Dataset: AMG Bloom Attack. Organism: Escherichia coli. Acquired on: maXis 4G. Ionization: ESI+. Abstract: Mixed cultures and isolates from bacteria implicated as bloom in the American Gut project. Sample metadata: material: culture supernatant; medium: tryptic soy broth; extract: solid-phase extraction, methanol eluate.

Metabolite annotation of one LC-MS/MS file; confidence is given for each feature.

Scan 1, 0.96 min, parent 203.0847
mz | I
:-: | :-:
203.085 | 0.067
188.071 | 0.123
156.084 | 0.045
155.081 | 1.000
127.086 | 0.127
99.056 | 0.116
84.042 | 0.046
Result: Assigned ions: 155.081 C7H11N2O2+, 127.086 C6H11N2O+. C8H15N2O2S+; most likely C8H14N2O2S as [M+H]+. No structure assigned. Estimated probability 0.98.

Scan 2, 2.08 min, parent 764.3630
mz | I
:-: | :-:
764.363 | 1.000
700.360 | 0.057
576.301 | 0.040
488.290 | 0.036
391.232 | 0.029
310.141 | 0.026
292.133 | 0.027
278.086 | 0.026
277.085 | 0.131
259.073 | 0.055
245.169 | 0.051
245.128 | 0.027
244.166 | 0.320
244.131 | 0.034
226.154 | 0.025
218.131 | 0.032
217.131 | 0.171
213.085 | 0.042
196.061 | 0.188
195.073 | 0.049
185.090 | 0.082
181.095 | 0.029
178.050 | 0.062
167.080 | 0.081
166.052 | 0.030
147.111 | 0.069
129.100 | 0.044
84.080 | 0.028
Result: Assigned ions: 700.360 C34H50N7O9+, 167.080 C8H11N2O2+. C35H54N7O10S+; most likely C35H53N7O10S as [M+H]+. No structure assigned. Likely class: Polypeptides. Estimated probability 0.91.
Possible structures for C35H53N7O10S [M+H]+ (probability): 0.21 CS(=O)CCC(NC(=O)C(N)CCC(=O)O)C(=O)N1CCCC1C(=O)NC(Cc1ccccc1)C(=O)N1CCCC1C(=O)NC(CCCCN)C(=O)O (in silico); 0.79 other

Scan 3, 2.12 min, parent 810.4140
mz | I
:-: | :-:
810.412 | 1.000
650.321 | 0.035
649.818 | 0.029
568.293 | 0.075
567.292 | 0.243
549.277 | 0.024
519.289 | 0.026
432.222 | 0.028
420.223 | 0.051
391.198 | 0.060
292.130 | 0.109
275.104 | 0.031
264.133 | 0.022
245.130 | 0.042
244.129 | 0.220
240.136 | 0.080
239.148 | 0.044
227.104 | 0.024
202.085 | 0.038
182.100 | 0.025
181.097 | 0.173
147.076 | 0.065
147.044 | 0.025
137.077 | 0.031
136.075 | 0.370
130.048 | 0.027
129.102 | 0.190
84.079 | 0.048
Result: Fragment formulas: 240.136 C16H18NO+, 181.097 C9H13N2O2+, 136.075 C8H10NO+, 129.102 C6H13N2O+. C39H56N9O10+; most likely C39H55N9O10 as [M+H]+. No structure assigned. Likely class: Polypeptides. Estimated probability 0.94.
Possible structures for C39H55N9O10 [M+H]+ (probability): 0.12 NCCCCC(NC(=O)C(CCC(N)=O)NC(=O)C(N)Cc1ccc(O)cc1)C(=O)NC(Cc1ccccc1)C(=O)N1CCCC1C(=O)NC(CCC(N)=O)C(=O)O (in silico); 0.88 other

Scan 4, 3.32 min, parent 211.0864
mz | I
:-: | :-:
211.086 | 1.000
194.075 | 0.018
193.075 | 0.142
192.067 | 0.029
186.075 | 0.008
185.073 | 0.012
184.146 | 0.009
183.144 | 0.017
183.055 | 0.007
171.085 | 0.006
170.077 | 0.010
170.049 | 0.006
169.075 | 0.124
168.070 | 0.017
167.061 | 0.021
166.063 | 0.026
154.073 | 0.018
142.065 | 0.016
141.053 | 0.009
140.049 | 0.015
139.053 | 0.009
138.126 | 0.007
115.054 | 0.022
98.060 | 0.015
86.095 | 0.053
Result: Assigned ions: 193.075 C13H9N2+, 169.075 C11H9N2+. C13H10N2O, seen as [M+H]+; assigned to 1-acetyl beta carboline, CC(=O)c1nccc2c1[nH]c1ccccc12. Likely class: Harmala alkaloids. Estimated probability 0.92.
Possible structures for C13H10N2O [M+H]+ (probability): 0.92 1-acetyl beta carboline, CC(=O)c1nccc2c1[nH]c1ccccc12; 0.08 other

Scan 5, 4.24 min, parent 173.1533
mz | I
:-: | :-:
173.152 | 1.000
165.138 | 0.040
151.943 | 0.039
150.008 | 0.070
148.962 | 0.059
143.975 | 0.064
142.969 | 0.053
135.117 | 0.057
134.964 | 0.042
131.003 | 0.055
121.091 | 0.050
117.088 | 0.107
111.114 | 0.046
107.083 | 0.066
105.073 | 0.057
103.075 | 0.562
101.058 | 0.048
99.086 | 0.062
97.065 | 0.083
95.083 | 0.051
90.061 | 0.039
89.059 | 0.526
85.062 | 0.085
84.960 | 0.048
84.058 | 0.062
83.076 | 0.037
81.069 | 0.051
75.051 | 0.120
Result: Fragment formulas: 103.075 C5H11O2+, 101.058 C5H9O2+, 81.069 C6H9+. C10H21O2+; most likely C10H20O2 as [M+H]+. No structure assigned. Estimated probability 0.95.
Possible structures for C10H20O2 [M+H]+ (probability): 0.24 Methyl nonanoate, CCCCCCCCC(=O)OC; 0.20 Octyl acetate, CCCCCCCCOC(C)=O; 0.17 Capric acid, CCCCCCCCCC(=O)O; 0.39 other

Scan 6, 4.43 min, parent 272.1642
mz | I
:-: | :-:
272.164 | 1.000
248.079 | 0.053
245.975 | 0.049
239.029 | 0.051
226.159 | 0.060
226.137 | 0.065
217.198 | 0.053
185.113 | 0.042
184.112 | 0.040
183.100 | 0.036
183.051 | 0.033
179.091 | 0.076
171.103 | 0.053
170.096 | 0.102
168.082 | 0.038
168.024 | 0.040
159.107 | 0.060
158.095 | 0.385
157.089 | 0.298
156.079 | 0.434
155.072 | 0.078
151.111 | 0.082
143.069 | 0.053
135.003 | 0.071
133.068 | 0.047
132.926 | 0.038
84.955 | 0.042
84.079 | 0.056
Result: C17H22NO2+; most likely C17H21NO2 as [M+H]+. No structure assigned. Estimated probability 0.93.

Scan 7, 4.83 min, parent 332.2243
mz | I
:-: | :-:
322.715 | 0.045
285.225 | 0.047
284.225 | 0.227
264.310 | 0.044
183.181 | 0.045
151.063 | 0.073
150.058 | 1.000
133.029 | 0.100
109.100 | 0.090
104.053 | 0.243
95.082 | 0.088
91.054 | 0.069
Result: Peaks explained: 150.058 C5H12NO2S+, 109.100 C8H13+, 104.053 C4H10NS+. C17H34NO3S+; most likely C17H33NO3S as [M+H]+. No structure assigned. Likely class: Carboxylic acids and derivatives. Estimated probability 0.98.
Possible structures for C17H33NO3S [M+H]+ (probability): 0.30 Met-C12:0, CCCCCCCCCCCC(=O)NC(CCSC)C(=O)O; 0.70 other
